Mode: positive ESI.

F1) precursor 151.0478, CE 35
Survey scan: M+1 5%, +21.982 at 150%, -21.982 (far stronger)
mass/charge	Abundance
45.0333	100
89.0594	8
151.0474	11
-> Ion formula C5H8N2NaO2+; adduct and structure open. This ion alone may not settle the call. Confidence 0.98. Eluted at 8.2 min.
Peak assignments: 45.0333 C2H5O+ | 151.0474 precursor

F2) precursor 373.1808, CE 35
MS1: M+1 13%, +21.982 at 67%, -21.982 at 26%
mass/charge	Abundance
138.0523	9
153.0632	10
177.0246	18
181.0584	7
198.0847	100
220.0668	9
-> Ion formula C12H26N6NaO6+; adduct and structure open. Likely class: Carboxylic acids and derivatives. Confidence 0.96. Eluted at 8.7 min.
Peak assignments: 138.0523 C5H9NNaO2+ | 153.0632 C5H10N2NaO2+ | 181.0584 C6H10N2NaO3+ | 198.0847 C6H13N3NaO3+ | 220.0668 C5H10N5O5+

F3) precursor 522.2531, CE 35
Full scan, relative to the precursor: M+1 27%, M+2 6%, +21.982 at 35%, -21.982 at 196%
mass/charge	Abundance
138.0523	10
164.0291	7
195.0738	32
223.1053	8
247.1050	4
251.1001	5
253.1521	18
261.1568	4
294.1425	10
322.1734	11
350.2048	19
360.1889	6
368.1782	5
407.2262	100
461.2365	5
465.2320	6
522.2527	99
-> Ion C22H37N5NaO8+, likely [M+Na]+ of C22H37N5O8; structure open. This ion alone may not settle the call. Confidence 0.93. Eluted at 8.3 min.
Peak assignments: 138.0523 C5H9NNaO2+ | 164.0291 C3H6N3O5+ | 195.0738 C7H12N2NaO3+ | 223.1053 C9H16N2NaO3+ | 247.1050 C11H16N2NaO3+ | 251.1001 C10H16N2NaO4+ | 253.1521 C11H22N2NaO3+ | 261.1568 C13H22N2NaO2+ | 322.1734 C14H25N3NaO4+ | 360.1889 C17H27N3NaO4+ | 368.1782 C15H27N3NaO6+ | 461.2365 C21H34N4NaO6+ | 465.2320 C22H33N4O7+ | 522.2527 precursor

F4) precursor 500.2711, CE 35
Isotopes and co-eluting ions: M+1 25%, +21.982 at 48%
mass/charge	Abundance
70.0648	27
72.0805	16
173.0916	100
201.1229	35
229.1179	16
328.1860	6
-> Ion C22H38N5O8+, likely [M+H]+ of C22H37N5O8; structure open. Confidence 1.00. Eluted at 8.3 min.
Ranked candidates for C22H37N5O8 [M+H]+: CC(C)CC(NC(=O)C(N)CC(=O)O)C(=O)NC(C(=O)N1CCCC1C(=O)NCC(=O)O)C(C)C (in silico), p=0.06 | CC(C)CC(N)C(=O)NC(CC(=O)O)C(=O)NC(C(=O)N1CCCC1C(=O)NCC(=O)O)C(C)C (in silico), p=0.04 | not listed, p=0.90
Peak assignments: 70.0648 C4H8N+ | 72.0805 C4H10N+ | 173.0916 C7H13N2O3+ | 201.1229 C9H17N2O3+ | 229.1179 C10H17N2O4+ | 328.1860 C15H26N3O5+

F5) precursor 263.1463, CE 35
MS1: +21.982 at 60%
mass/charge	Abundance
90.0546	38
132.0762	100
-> Ion formula C8H19N6O4+; adduct and structure open. Likely class: Carboxylic acids and derivatives. Confidence 1.00. Eluted at 8.0 min.
Peak assignments: 90.0546 C3H8NO2+ | 132.0762 C4H10N3O2+

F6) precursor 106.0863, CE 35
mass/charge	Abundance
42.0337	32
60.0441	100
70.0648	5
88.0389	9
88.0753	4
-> Ion C4H12NO2+, likely [M+H]+ of C4H11NO2; structure open. Confidence 1.00. Eluted at 8.5 min.
Ranked candidates for C4H11NO2 [M+H]+: Diethanolamine, OCCNCCO, p=0.13 | not listed, p=0.87
Peak assignments: 42.0337 C2H4N+ | 60.0441 C2H6NO+ | 70.0648 C4H8N+ | 88.0753 C4H10NO+

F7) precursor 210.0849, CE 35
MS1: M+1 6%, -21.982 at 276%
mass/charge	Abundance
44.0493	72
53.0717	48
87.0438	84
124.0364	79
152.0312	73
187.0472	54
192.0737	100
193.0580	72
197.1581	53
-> Ion C7H13N3NaO3+, likely [M+Na]+ of C7H13N3O3; structure open. Likely class: Carboxylic acids and derivatives. This ion alone may not settle the call. Confidence 0.90. Eluted at 8.0 min.
Peak assignments: 44.0493 C2H6N+ | 87.0438 C4H7O2+ | 124.0364 C4H7NNaO2+ | 152.0312 C5H7NNaO3+ | 192.0737 C7H11N3NaO2+ | 193.0580 C7H10N2NaO3+

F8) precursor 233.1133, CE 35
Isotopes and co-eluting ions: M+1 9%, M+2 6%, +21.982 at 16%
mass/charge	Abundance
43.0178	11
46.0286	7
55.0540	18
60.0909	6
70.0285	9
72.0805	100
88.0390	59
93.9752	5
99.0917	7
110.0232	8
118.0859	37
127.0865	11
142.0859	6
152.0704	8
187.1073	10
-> Ion C9H17N2O5+, likely [M+H]+ of C9H16N2O5; structure open. Likely class: Carboxylic acids and derivatives. Confidence 0.98. Eluted at 8.8 min.
Ranked candidates for C9H16N2O5 [M+H]+: Aspartyl-Valine, CC(C)C(NC(=O)C(N)CC(=O)O)C(=O)O, p=0.14 | not listed, p=0.86
Peak assignments: 43.0178 C2H3O+ | 46.0286 CH4NO+ | 55.0540 C4H7+ | 70.0285 C3H4NO+ | 72.0805 C4H10N+ | 88.0390 C3H6NO2+ | 99.0917 C5H11N2+ | 110.0232 C5H4NO2+ | 118.0859 C5H12NO2+ | 127.0865 C6H11N2O+ | 142.0859 C7H12NO2+ | 152.0704 C8H10NO2+ | 187.1073 C8H15N2O3+

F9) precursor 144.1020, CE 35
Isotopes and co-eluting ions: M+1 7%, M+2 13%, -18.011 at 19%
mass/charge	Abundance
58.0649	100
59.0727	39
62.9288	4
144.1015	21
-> Ion formula C7H14NO2+; adduct and structure open. Confidence 0.99. Eluted at 8.1 min.
Peak assignments: 58.0649 C3H8N+ | 144.1015 precursor

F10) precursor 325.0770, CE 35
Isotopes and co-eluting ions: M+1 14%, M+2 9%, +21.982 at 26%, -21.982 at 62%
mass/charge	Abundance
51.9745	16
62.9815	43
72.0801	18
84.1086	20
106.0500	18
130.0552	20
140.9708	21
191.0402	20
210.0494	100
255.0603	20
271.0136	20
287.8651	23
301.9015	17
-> No confident match or formula. Eluted at 8.4 min.

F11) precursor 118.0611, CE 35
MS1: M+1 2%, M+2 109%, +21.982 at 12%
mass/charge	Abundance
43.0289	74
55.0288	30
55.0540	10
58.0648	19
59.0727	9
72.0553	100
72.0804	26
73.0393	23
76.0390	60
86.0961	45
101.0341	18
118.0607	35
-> Ion C3H8N3O2+, likely [M+H]+ of C3H7N3O2; structure open. Likely class: Carboxylic acids and derivatives. Confidence 0.95. Eluted at 8.1 min.
Peak assignments: 55.0288 C2H3N2+ | 73.0393 C2H5N2O+ | 76.0390 C2H6NO2+ | 101.0341 C3H5N2O2+ | 118.0607 precursor

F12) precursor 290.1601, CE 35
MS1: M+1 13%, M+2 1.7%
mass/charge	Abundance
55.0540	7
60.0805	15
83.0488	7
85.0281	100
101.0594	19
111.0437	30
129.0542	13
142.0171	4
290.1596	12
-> Ion C13H24NO6+, likely [M+H]+ of C13H23NO6; structure open. Likely class: Fatty Acyls. Confidence 0.99. Eluted at 8.6 min.
Peak assignments: 55.0540 C4H7+ | 60.0805 C3H10N+ | 83.0488 C5H7O+ | 85.0281 C4H5O2+ | 101.0594 C5H9O2+ | 111.0437 C6H7O2+ | 129.0542 C6H9O3+ | 290.1596 precursor

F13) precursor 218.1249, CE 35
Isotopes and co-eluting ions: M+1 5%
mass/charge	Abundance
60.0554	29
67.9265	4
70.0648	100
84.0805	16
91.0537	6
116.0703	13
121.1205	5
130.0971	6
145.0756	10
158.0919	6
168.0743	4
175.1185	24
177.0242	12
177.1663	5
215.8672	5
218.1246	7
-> Ion C7H16N5O3+, likely [M+H]+ of C7H15N5O3; structure open. Likely class: Carboxylic acids and derivatives. Confidence 0.96. Eluted at 8.8 min.
Ranked candidates for C7H15N5O3 [M+H]+: carbamoyl 2-amino-5-(diaminomethylideneamino)pentanoate, NC(=O)OC(=O)C(N)CCCN=C(N)N, p=0.13 | NC(=O)NC(CCCN=C(N)N)C(=O)O, p=0.09 | not listed, p=0.78
Peak assignments: 70.0648 C4H8N+ | 84.0805 C5H10N+ | 116.0703 C5H10NO2+ | 130.0971 C5H12N3O+ | 158.0919 C6H12N3O2+ | 175.1185 C6H15N4O2+ | 218.1246 precursor

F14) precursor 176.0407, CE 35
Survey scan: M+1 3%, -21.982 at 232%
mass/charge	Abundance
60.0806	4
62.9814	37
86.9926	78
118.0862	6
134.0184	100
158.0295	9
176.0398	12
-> Unassigned. Eluted at 8.0 min.

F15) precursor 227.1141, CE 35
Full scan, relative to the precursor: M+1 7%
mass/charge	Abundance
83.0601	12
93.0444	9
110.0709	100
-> Ion C9H15N4O3+, likely [M+H]+ of C9H14N4O3; structure open. Likely class: Carboxylic acids and derivatives. Confidence 0.97. Eluted at 8.8 min.
Ranked candidates for C9H14N4O3 [M+H]+: CC(NC(=O)C(N)Cc1cnc[nH]1)C(=O)O, p=0.12 | Alanylhistidine, CC(N)C(=O)NC(Cc1cnc[nH]1)C(=O)O, p=0.03 | not listed, p=0.85
Peak assignments: 83.0601 C4H7N2+ | 93.0444 C5H5N2+ | 110.0709 C5H8N3+

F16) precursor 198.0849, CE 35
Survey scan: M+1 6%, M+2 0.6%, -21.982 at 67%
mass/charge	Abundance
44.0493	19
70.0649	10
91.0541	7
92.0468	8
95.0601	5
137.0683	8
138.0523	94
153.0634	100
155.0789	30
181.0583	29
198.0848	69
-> C6H13N3O3, seen as [M+Na]+. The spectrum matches Citrulline, OC(=O)C(N)CCCNC(N)=O (MSI level 2). Belongs to Carboxylic acids and derivatives. Eluted at 8.7 min.
Peak assignments: 92.0468 C4H7NNa+ | 137.0683 C5H10N2NaO+ | 138.0523 C5H9NNaO2+ | 153.0634 C5H10N2NaO2+ | 155.0789 C5H12N2NaO2+ | 181.0583 C6H10N2NaO3+ | 198.0848 precursor

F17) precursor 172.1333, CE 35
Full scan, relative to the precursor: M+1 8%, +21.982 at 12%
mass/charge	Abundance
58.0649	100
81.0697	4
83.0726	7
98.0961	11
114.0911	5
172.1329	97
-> Level 3: related to the [M+H]+ ion of 2,2,6,6-Tetramethyl-4-piperidinyl methacrylate, C=C(C)C(=O)OC1CC(C)(C)NC(C)(C)C1, with -C4H6 (-54.0470 Da). That gives C9H17NO2 ([M+H]+). The scaffold is a hypothesis. Eluted at 8.1 min.
Peak assignments: 58.0649 C3H8N+ | 81.0697 C6H9+ | 172.1329 precursor

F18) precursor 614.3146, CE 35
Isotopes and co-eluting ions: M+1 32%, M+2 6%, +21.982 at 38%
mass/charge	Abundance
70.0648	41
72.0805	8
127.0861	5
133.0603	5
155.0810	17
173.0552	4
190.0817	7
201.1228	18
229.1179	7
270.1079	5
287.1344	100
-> Ion formula C26H44N7O10+; adduct and structure open. Likely class: Carboxylic acids and derivatives. Confidence 0.98. Eluted at 8.6 min.
Peak assignments: 70.0648 C4H8N+ | 72.0805 C4H10N+ | 127.0861 C6H11N2O+ | 133.0603 C4H9N2O3+ | 155.0810 C7H11N2O2+ | 173.0552 C6H9N2O4+ | 190.0817 C6H12N3O4+ | 201.1228 C9H17N2O3+ | 287.1344 C11H19N4O5+

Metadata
Species: Homo sapiens
Acquired on: Thermo Orbitrap Fusion Lumos Tribrid
Study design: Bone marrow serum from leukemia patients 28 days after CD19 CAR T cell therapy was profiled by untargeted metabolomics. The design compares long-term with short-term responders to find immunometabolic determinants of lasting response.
Sample: treatment: CD19 CAR T cell therapy; method: HILIC positive; clinical group: leukemia, long-term responder to CD19 CAR T therapy; time: day 28 after CAR T infusion; material: bone marrow serum
Dataset: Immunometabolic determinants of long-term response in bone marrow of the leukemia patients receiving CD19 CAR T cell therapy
